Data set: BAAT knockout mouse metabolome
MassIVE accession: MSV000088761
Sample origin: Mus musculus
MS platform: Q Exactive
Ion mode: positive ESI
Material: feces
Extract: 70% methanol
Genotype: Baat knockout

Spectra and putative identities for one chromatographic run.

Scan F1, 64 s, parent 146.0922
60.0557 Th / 5.6,
69.0334 Th / 2.5,
72.0807 Th / 3.3,
86.0599 Th / 100.0 (C4H8NO+),
87.0439 Th / 27.1 (C4H7O2+),
100.0755 Th / 2.7,
100.1119 Th / 22.7,
104.0704 Th / 7.4 (C4H10NO2+),
111.0552 Th / 2.3,
128.0816 Th / 3.1,
146.0922 Th / 26.2 (precursor)
Annotation: Ion C5H12N3O2+, likely [M+H]+ of C5H11N3O2; structure open. Confidence 0.99.
Possible structures for C5H11N3O2 [M+H]+ (probability): 4-guanidinobutanoic acid, NC(N)=NCCCC(=O)O (30%) | 4-(hydrazinylmethylideneamino)butanoic acid, NN=CNCCCC(=O)O (18%) | other (52%)

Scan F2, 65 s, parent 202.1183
69.0334 Th / 3.0 (C4H5O+),
70.0651 Th / 100.0 (C4H8N+),
71.0491 Th / 29.8,
71.0603 Th / 75.7 (C3H7N2+),
81.0334 Th / 2.8,
82.0650 Th / 3.9,
88.0756 Th / 16.0,
88.0868 Th / 8.6 (C3H10N3+),
109.0283 Th / 5.2,
110.0599 Th / 2.2,
114.0548 Th / 7.0 (C5H8NO2+),
114.0663 Th / 4.3,
115.0389 Th / 4.3 (C5H7O3+),
127.0390 Th / 3.8,
128.0705 Th / 9.1,
138.0546 Th / 2.6,
140.1180 Th / 5.0 (C7H14N3+),
142.0863 Th / 2.2,
156.0653 Th / 4.0,
156.1019 Th / 4.1,
158.1287 Th / 10.4 (C7H16N3O+),
174.1236 Th / 2.2 (C7H16N3O2+),
202.1188 Th / 71.0 (precursor)
Annotation: Level 3: C8H15N3O3 | [M+H]+ | 2-Oxo-5-(3,3-dimethylguanidine-1-yl)pentanoic acid or isomer | CN(C)C(=N)NCCCC(=O)C(=O)O

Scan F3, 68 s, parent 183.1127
56.0496 Th / 3.6,
56.9424 Th / 8.2,
68.0494 Th / 2.7,
70.0650 Th / 2.9,
72.0442 Th / 3.1,
72.9370 Th / 9.3,
81.0698 Th / 3.2,
86.0595 Th / 2.2,
90.9475 Th / 4.5,
94.0648 Th / 2.0,
95.0491 Th / 2.9,
96.0442 Th / 26.7 (C5H6NO+),
98.0599 Th / 6.9 (C5H8NO+),
100.0755 Th / 48.5 (C5H10NO+),
113.9635 Th / 40.7,
123.0439 Th / 4.7 (C7H7O2+),
123.0915 Th / 15.5 (C7H11N2+),
124.0756 Th / 100.0 (C7H10NO+),
131.9741 Th / 27.9,
137.0595 Th / 8.5 (C8H9O2+),
137.0790 Th / 3.6,
141.1019 Th / 13.8 (C7H13N2O+),
141.9587 Th / 5.9,
159.9689 Th / 11.0,
165.0547 Th / 6.1,
183.1121 Th / 15.7 (precursor)
Annotation: The ion is C9H15N2O2+. Confidence 0.97.
Possible structures for C9H14N2O2 [M+H]+ (probability): CC(=O)NCCCN1CC=CC1=O (in silico) (9%) | CC#CC(=O)NCCCNC(C)=O (in silico) (4%) | other (87%)

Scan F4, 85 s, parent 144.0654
58.0652 Th / 2.1 (C3H8N+),
69.0335 Th / 100.0 (C4H5O+),
70.0651 Th / 5.1 (C4H8N+),
84.0441 Th / 3.8,
84.9596 Th / 5.4,
98.0599 Th / 18.8 (C5H8NO+),
98.0962 Th / 2.8,
113.0290 Th / 4.3,
126.0370 Th / 2.9,
144.0652 Th / 6.4 (precursor)
Annotation: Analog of Levetiracetam acid (CCC(C(=O)O)N1CCCC1=O); mass difference -28.0313, -C2H4. (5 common, 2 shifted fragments) Ion C6H10NO3+, neutral C6H9NO3. The link is tentative.

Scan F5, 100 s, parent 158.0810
55.9346 Th / 4.0,
69.0334 Th / 2.2,
70.0650 Th / 41.0 (C4H8N+),
98.0598 Th / 100.0 (C5H8NO+),
111.9681 Th / 3.0,
112.0755 Th / 19.5 (C6H10NO+),
112.1114 Th / 2.7,
113.0289 Th / 3.0,
116.0703 Th / 5.7 (C5H10NO2+),
128.9505 Th / 2.6,
140.0703 Th / 35.6 (C7H10NO2+),
146.9610 Th / 2.9,
158.0810 Th / 11.0 (precursor)
Annotation: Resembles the [M+H]+ spectrum of N-acetyl-dl-glutamic acid (CC(=O)NC(CCC(=O)O)C(=O)O, m/z 190.0710); the precursor differs by -O2. (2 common, 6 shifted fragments) Likely C7H11NO3, observed as [M+H]+. The formula is firmer than the structure.

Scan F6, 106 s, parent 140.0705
57.9349 Th / 3.4,
69.0335 Th / 2.9,
70.0650 Th / 16.2 (C4H8N+),
94.0648 Th / 2.1,
98.0599 Th / 100.0 (C5H8NO+),
112.0391 Th / 3.2,
112.0755 Th / 2.6,
116.9655 Th / 3.4,
116.9726 Th / 8.6,
140.0703 Th / 19.6 (precursor)
Annotation: The ion is C7H10NO2+. Confidence 0.96.

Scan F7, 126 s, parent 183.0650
56.9424 Th / 9.0,
57.0337 Th / 2.4,
67.0542 Th / 2.6,
68.9970 Th / 4.0 (C3HO2+),
72.9370 Th / 9.5,
79.0540 Th / 2.3,
81.0698 Th / 6.8 (C6H9+),
90.9474 Th / 4.8,
94.0650 Th / 4.5,
95.0489 Th / 3.5,
105.0334 Th / 2.3,
109.0648 Th / 8.2 (C7H9O+),
113.9635 Th / 49.9,
119.0487 Th / 3.6,
123.0438 Th / 41.3 (C7H7O2+),
124.0754 Th / 3.0,
131.9740 Th / 31.3,
137.0595 Th / 100.0 (C8H9O2+),
140.0703 Th / 2.6,
141.9580 Th / 6.3,
159.9688 Th / 12.8,
165.0543 Th / 53.2 (C9H9O3+)
Annotation: Ion C9H11O4+, likely [M+H]+ of C9H10O4; structure open. Confidence 0.97.
Possible structures for C9H10O4 [M+H]+ (probability): 3,5-Dihydroxyphenylpropionoic acid, O=C(O)CCc1cc(O)cc(O)c1 (49%) | Dictyofuran A, Cc1cc2c(o1)CC(O)C(O)C2=O (4%) | other (47%)

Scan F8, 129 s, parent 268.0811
74.0235 Th / 14.8 (C2H4NO2+),
88.0392 Th / 36.8 (C3H6NO2+),
89.0941 Th / 2.2,
100.8812 Th / 2.3,
107.0490 Th / 100.0 (C7H7O+),
116.0339 Th / 10.9 (C4H6NO3+),
134.0446 Th / 57.0 (C4H8NO4+),
135.9605 Th / 2.8,
137.8941 Th / 2.3,
220.9550 Th / 2.6,
250.0714 Th / 5.1 (C12H12NO5+)
Annotation: Ion C12H14NO6+, likely [M+H]+ of C12H13NO6; structure open. Confidence 1.00.
Possible structures for C12H13NO6 [M+H]+ (probability): 2-[[2-(4-hydroxyphenyl)acetyl]amino]butanedioic acid, O=C(O)CC(NC(=O)Cc1ccc(O)cc1)C(=O)O (in silico) (21%) | other (79%)

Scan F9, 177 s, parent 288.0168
70.0654 Th / 2.2,
72.0806 Th / 5.8,
84.0806 Th / 5.0,
86.0963 Th / 5.1,
112.0754 Th / 2.5,
134.0599 Th / 3.6,
161.0469 Th / 2.3,
162.0547 Th / 100.0 (C9H8NO2+),
242.0113 Th / 70.2 (C9H8NO5S+),
270.0050 Th / 10.5,
288.0185 Th / 2.3 (precursor)
Annotation: Ion C10H10NO7S+, likely [M+H]+ of C10H9NO7S; structure open. Confidence 0.98.
Possible structures for C10H9NO7S [M+H]+ (probability): O=C(O)CC1C(=O)Nc2ccc(OS(=O)(=O)O)cc21 (in silico) (14%) | other (86%)

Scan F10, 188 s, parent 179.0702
51.9068 Th / 1.7,
55.0181 Th / 1.9,
55.9346 Th / 1.6,
73.0285 Th / 2.2,
79.0539 Th / 2.8 (C6H7+),
81.0697 Th / 1.8,
91.0654 Th / 2.3,
95.0491 Th / 2.1,
105.0697 Th / 5.9 (C8H9+),
114.0910 Th / 2.1,
115.0541 Th / 2.6 (C9H7+),
119.0490 Th / 1.7,
119.0855 Th / 3.0,
123.0439 Th / 60.7 (C7H7O2+),
128.9508 Th / 2.7,
133.0648 Th / 8.4 (C9H9O+),
133.0751 Th / 1.6,
133.1014 Th / 4.9,
137.0594 Th / 5.3 (C8H9O2+),
146.9610 Th / 2.7,
151.0753 Th / 14.6 (C9H11O2+),
151.0864 Th / 2.5,
161.0594 Th / 14.2 (C10H9O2+),
179.0700 Th / 100.0 (precursor)
Annotation: The ion is C10H11O3+. Confidence 1.00.

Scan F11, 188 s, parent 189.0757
55.0545 Th / 10.4 (C4H7+),
67.0544 Th / 3.2,
69.0334 Th / 16.7 (C4H5O+),
69.0701 Th / 2.7,
71.0490 Th / 2.2,
79.0541 Th / 6.5 (C6H7+),
81.0696 Th / 3.8,
83.0491 Th / 12.1 (C5H7O+),
84.0808 Th / 5.1,
86.0964 Th / 11.0,
95.0493 Th / 2.0,
107.0489 Th / 9.1 (C7H7O+),
111.0439 Th / 42.5 (C6H7O2+),
125.0954 Th / 2.2,
129.0544 Th / 100.0 (C6H9O3+),
129.1022 Th / 3.6,
132.1013 Th / 5.4,
133.0482 Th / 2.4,
135.0440 Th / 12.3 (C8H7O2+),
145.0838 Th / 2.3,
147.0638 Th / 3.4,
153.0539 Th / 2.8,
162.0549 Th / 2.7,
171.0660 Th / 4.9
Annotation: The ion is best explained as C8H13O5+.

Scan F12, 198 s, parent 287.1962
55.0546 Th / 2.0,
56.0496 Th / 3.1,
60.0445 Th / 2.9 (C2H6NO+),
67.0541 Th / 5.5 (C5H7+),
69.0700 Th / 2.4,
70.0650 Th / 6.2,
71.0925 Th / 2.3,
81.0698 Th / 2.4 (C6H9+),
84.0806 Th / 100.0 (C5H10N+),
85.0647 Th / 4.8 (C5H9O+),
86.0962 Th / 3.7 (C5H12N+),
95.0487 Th / 2.3 (C6H7O+),
114.0545 Th / 2.3,
116.0704 Th / 2.4,
126.0911 Th / 7.1 (C7H12NO+),
129.1021 Th / 3.8 (C6H13N2O+),
130.0859 Th / 21.8 (C6H12NO2+),
144.1011 Th / 3.5,
154.1220 Th / 3.4,
182.1537 Th / 65.6 (C11H20NO+),
189.1233 Th / 2.3 (C8H17N2O3+),
227.1757 Th / 12.9 (C12H23N2O2+),
245.1849 Th / 8.7 (C12H25N2O3+),
287.1958 Th / 95.5 (precursor)
Annotation: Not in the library, but it fragments like a known compound (CCCCCCNCCCCC(NC(C)=O)C(=O)O) offset by +13.9793 = +O -H2. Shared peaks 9, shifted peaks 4. Ion C14H27N2O4+, neutral C14H26N2O4. Treat the relationship as a lead only.

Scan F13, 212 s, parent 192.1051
61.0107 Th / 25.3 (C2H5S+),
69.0698 Th / 100.0 (C5H9+),
73.0647 Th / 20.9 (C4H9O+),
87.0260 Th / 3.3,
97.0646 Th / 22.0 (C6H9O+),
106.0649 Th / 6.3 (C7H8N+),
115.0752 Th / 37.4 (C6H11O2+),
128.1068 Th / 4.4 (C7H14NO+),
129.0367 Th / 2.0,
146.0598 Th / 25.5,
175.0785 Th / 51.3 (C8H15O2S+),
192.1028 Th / 3.9 (precursor)
Annotation: The ion is C8H18NO2S+. Confidence 1.00.

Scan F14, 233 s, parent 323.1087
60.0557 Th / 2.9,
69.0334 Th / 10.8 (C4H5O+),
75.0262 Th / 100.0 (C3H7S+),
76.0213 Th / 15.0 (C2H6NS+),
84.0442 Th / 4.7 (C4H6NO+),
84.0807 Th / 2.7,
88.0391 Th / 5.9 (C3H6NO2+),
92.0527 Th / 4.8 (C3H10NS+),
112.0392 Th / 4.5 (C5H6NO2+),
112.0754 Th / 8.3 (C6H10NO+),
118.0321 Th / 7.2 (C4H8NOS+),
130.0497 Th / 8.1 (C5H8NO3+),
144.0473 Th / 4.7 (C6H10NOS+),
146.0267 Th / 3.4,
146.0629 Th / 5.5 (C6H12NOS+),
162.0547 Th / 8.5 (C9H8NO2+),
192.0509 Th / 44.0 (C7H14NOS2+),
193.1080 Th / 2.2,
194.0667 Th / 22.3 (C7H16NOS2+),
218.0663 Th / 3.5,
235.0931 Th / 9.0 (C9H19N2OS2+),
277.1021 Th / 7.0,
281.0981 Th / 10.8 (C10H21N2O3S2+),
305.0977 Th / 2.2,
323.1079 Th / 8.5 (precursor)
Annotation: Ion C12H23N2O4S2+, likely [M+H]+ of C12H22N2O4S2; structure open. Class: Carboxylic acids and derivatives. Confidence 0.98.
Possible structures for C12H22N2O4S2 [M+H]+ (probability): CSCCNC(=O)CC(C)SCC(NC(C)=O)C(=O)O (in silico) (13%) | other (87%)

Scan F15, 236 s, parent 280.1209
55.0544 Th / 7.3 (C4H7+),
67.0542 Th / 8.2 (C5H7+),
69.0699 Th / 9.8 (C5H9+),
73.0284 Th / 7.0 (C3H5O2+),
74.0057 Th / 31.6 (C2H4NS+),
74.0236 Th / 4.5 (C2H4NO2+),
86.0963 Th / 62.5 (C5H12N+),
87.0997 Th / 8.6,
88.0391 Th / 5.0 (C3H6NO2+),
89.0055 Th / 5.6 (C3H5OS+),
91.0541 Th / 4.5 (C7H7+),
93.0698 Th / 8.3 (C7H9+),
95.0853 Th / 38.2 (C7H11+),
99.0805 Th / 6.1 (C6H11O+),
108.0443 Th / 5.2 (C6H6NO+),
120.0112 Th / 100.0 (C3H6NO2S+),
120.0805 Th / 18.8 (C8H10N+),
127.0573 Th / 6.3 (C7H11S+),
132.0110 Th / 4.6 (C4H6NO2S+),
149.0229 Th / 9.5 (C8H5O3+),
170.0995 Th / 5.5 (C9H16NS+),
216.1044 Th / 10.2 (C10H18NO2S+),
217.0894 Th / 7.4 (C10H17O3S+),
244.0996 Th / 26.0 (C11H18NO3S+),
245.0836 Th / 6.9 (C11H17O4S+),
262.1109 Th / 20.0 (C11H20NO4S+),
263.0933 Th / 12.0 (C11H19O5S+),
280.1201 Th / 16.9 (precursor)
Annotation: Ion C11H22NO5S+, likely [M+H]+ of C11H21NO5S; structure open. Confidence 0.95.
Possible structures for C11H21NO5S [M+H]+ (probability): CCCCCC(O)C(SCC(N)C(=O)O)C(=O)O (in silico) (12%) | CCCCCC(SCC(N)C(=O)O)C(O)C(=O)O (in silico) (3%) | other (85%)

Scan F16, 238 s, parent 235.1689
55.0543 Th / 17.4 (C4H7+),
67.0542 Th / 11.0 (C5H7+),
69.0699 Th / 19.6 (C5H9+),
73.0647 Th / 10.0 (C4H9O+),
76.0392 Th / 15.5,
79.0540 Th / 20.1 (C6H7+),
81.0697 Th / 32.3 (C6H9+),
91.0659 Th / 9.9,
93.0698 Th / 53.1 (C7H9+),
95.0854 Th / 37.3 (C7H11+),
105.0697 Th / 44.7 (C8H9+),
107.0854 Th / 77.8 (C8H11+),
109.1009 Th / 12.7 (C8H13+),
119.0854 Th / 59.8 (C9H11+),
121.1011 Th / 39.7 (C9H13+),
130.0649 Th / 76.6,
131.0683 Th / 63.4,
132.0719 Th / 51.4,
133.1010 Th / 43.7 (C10H13+),
135.1166 Th / 24.6 (C10H15+),
145.1006 Th / 10.0 (C11H13+),
147.1165 Th / 16.2 (C11H15+),
173.1319 Th / 12.6 (C13H17+),
175.1115 Th / 18.3 (C12H15O+),
175.1478 Th / 44.0 (C13H19+),
191.1432 Th / 22.4 (C13H19O+),
217.1578 Th / 21.1 (C15H21O+),
235.1688 Th / 100.0 (precursor)
Annotation: The ion is C15H23O2+. Confidence 1.00.

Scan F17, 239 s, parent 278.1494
76.0392 Th / 10.1 (C2H6NO2+),
91.0644 Th / 2.2,
130.0650 Th / 100.0 (C9H8N+),
158.0600 Th / 3.5,
233.0916 Th / 41.1 (C12H13N2O3+)
Annotation: Ion C14H20N3O3+, likely [M+NH4]+ of C14H16N2O3; structure open. Confidence 0.77.

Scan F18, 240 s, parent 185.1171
55.0180 Th / 10.6 (C3H3O+),
55.0544 Th / 9.5 (C4H7+),
57.0336 Th / 100.0 (C3H5O+),
67.0543 Th / 15.8 (C5H7+),
69.0698 Th / 13.5 (C5H9+),
71.0490 Th / 56.5 (C4H7O+),
79.0541 Th / 60.4 (C6H7+),
81.0698 Th / 29.9 (C6H9+),
82.0731 Th / 7.9,
83.0489 Th / 12.6 (C5H7O+),
85.0645 Th / 10.2 (C5H9O+),
93.0698 Th / 48.9 (C7H9+),
95.0490 Th / 19.4 (C6H7O+),
97.0646 Th / 25.1 (C6H9O+),
105.0698 Th / 24.9 (C8H9+),
107.0854 Th / 84.0 (C8H11+),
109.0646 Th / 37.6 (C7H9O+),
110.0679 Th / 21.1,
111.0806 Th / 7.4 (C7H11O+),
116.9717 Th / 31.5,
117.9796 Th / 32.1,
121.1010 Th / 58.7 (C9H13+),
123.0804 Th / 10.0 (C8H11O+),
125.0595 Th / 7.3 (C7H9O2+),
131.0853 Th / 13.8 (C10H11+),
139.1115 Th / 18.7 (C9H15O+),
149.0959 Th / 72.1 (C10H13O+),
167.1065 Th / 56.9 (C10H15O2+)
Annotation: Ion C10H17O3+, likely [M+H]+ of C10H16O3; structure open. Confidence 0.81.

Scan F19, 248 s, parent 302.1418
67.0542 Th / 14.8 (C5H7+),
71.0490 Th / 16.7 (C4H7O+),
79.0540 Th / 24.8 (C6H7+),
81.0698 Th / 10.7 (C6H9+),
84.0807 Th / 16.7,
86.0962 Th / 12.3,
93.0698 Th / 9.8 (C7H9+),
95.0491 Th / 11.9 (C6H7O+),
105.0698 Th / 46.2 (C8H9+),
107.0491 Th / 30.6 (C7H7O+),
117.0696 Th / 24.9 (C9H9+),
119.0854 Th / 89.1 (C9H11+),
128.0618 Th / 10.5 (C10H8+•),
129.0695 Th / 17.1 (C10H9+),
131.0852 Th / 12.0 (C10H11+),
133.1011 Th / 30.5 (C10H13+),
143.0853 Th / 30.4 (C11H11+),
145.0648 Th / 9.7 (C10H9O+),
147.0802 Th / 58.9 (C10H11O+),
161.0959 Th / 100.0 (C11H13O+),
171.0798 Th / 14.5 (C12H11O+),
179.1068 Th / 16.6 (C11H15O2+),
189.0907 Th / 58.8 (C12H13O2+),
207.1013 Th / 56.2 (C12H15O3+),
225.1117 Th / 49.5 (C12H17O4+),
267.1038 Th / 10.0 (C14H19O3S+),
285.1151 Th / 67.9 (C14H21O4S+),
302.1414 Th / 25.0 (precursor)
Annotation: The ion is C14H24NO4S+. Confidence 0.92.

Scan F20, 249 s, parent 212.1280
55.0544 Th / 5.9 (C4H7+),
67.0542 Th / 48.1 (C5H7+),
69.0699 Th / 4.3 (C5H9+),
70.0649 Th / 2.4,
74.0235 Th / 4.9,
76.0392 Th / 46.8 (C2H6NO2+),
79.0541 Th / 3.2 (C6H7+),
81.0698 Th / 14.7 (C6H9+),
87.0440 Th / 2.7,
91.0663 Th / 2.5,
93.0698 Th / 15.0 (C7H9+),
95.0492 Th / 4.0 (C6H7O+),
95.0854 Th / 45.9 (C7H11+),
98.0603 Th / 4.1,
107.0851 Th / 4.3 (C8H11+),
108.9479 Th / 2.1,
109.0645 Th / 4.4 (C7H9O+),
109.1011 Th / 100.0 (C8H13+),
119.0853 Th / 4.9 (C9H11+),
124.0753 Th / 3.0,
126.0543 Th / 4.6,
134.1044 Th / 3.6,
137.0961 Th / 36.4 (C9H13O+),
166.1222 Th / 22.9 (C10H16NO+),
186.9176 Th / 2.3,
212.1280 Th / 27.6 (precursor)
Annotation: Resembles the [M+H]+ spectrum of *N=CC(=O)O with * = one 8:1 acyl chain (m/z 198.1125); the precursor differs by +CH2. 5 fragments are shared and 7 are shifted. That gives C11H17NO3 ([M+H]+). Reads as one more CH2 (methylated form or homolog). Treat the relationship as a lead only.

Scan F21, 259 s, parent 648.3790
69.0335 Th / 14.7 (C4H5O+),
70.0650 Th / 9.5,
83.0490 Th / 16.0 (C5H7O+),
84.0808 Th / 6.9,
86.0964 Th / 9.0,
87.0439 Th / 29.3 (C4H7O2+),
89.0596 Th / 100.0 (C4H9O2+),
99.0439 Th / 34.1 (C5H7O2+),
109.0653 Th / 5.9 (C7H9O+),
111.0439 Th / 18.9 (C6H7O2+),
125.0599 Th / 4.9 (C7H9O2+),
133.0856 Th / 54.8 (C6H13O3+),
155.0703 Th / 15.6 (C8H11O3+),
177.1119 Th / 14.2 (C8H17O4+),
217.1069 Th / 5.9 (C10H17O5+),
267.0034 Th / 5.9,
305.1584 Th / 8.7 (C14H25O7+),
307.2395 Th / 5.5,
349.1848 Th / 6.4 (C16H29O8+),
379.4273 Th / 6.4,
405.2637 Th / 5.7,
574.4918 Th / 5.6,
631.3511 Th / 24.1 (C28H55O15+)
Annotation: Ion C28H58NO15+, likely [M+NH4]+ of C28H54O15; structure open. Confidence 0.93.
Possible structures for C28H54O15 [M+NH4]+ (probability): OCCOCCOCCOCCOCCOCCOC1COC2C(OCCOCCOCCOCCOCCO)COC12 (in silico) (14%) | other (86%)

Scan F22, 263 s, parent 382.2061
55.0544 Th / 4.6 (C4H7+),
58.0619 Th / 3.0,
69.0698 Th / 51.9 (C5H9+),
70.0647 Th / 5.3,
84.0802 Th / 4.0,
85.0281 Th / 15.9 (C4H5O2+),
90.8636 Th / 3.4,
95.0854 Th / 5.2 (C7H11+),
97.0648 Th / 7.2 (C6H9O+),
97.1008 Th / 4.8 (C7H13+),
111.1166 Th / 34.1 (C8H15+),
136.1112 Th / 4.4,
139.1117 Th / 46.8 (C9H15O+),
157.1223 Th / 54.9 (C9H17O2+),
203.1275 Th / 100.0 (C10H19O4+),
277.3272 Th / 3.7,
302.0737 Th / 6.4
Annotation: The ion is C16H32NO9+. Confidence 0.97.
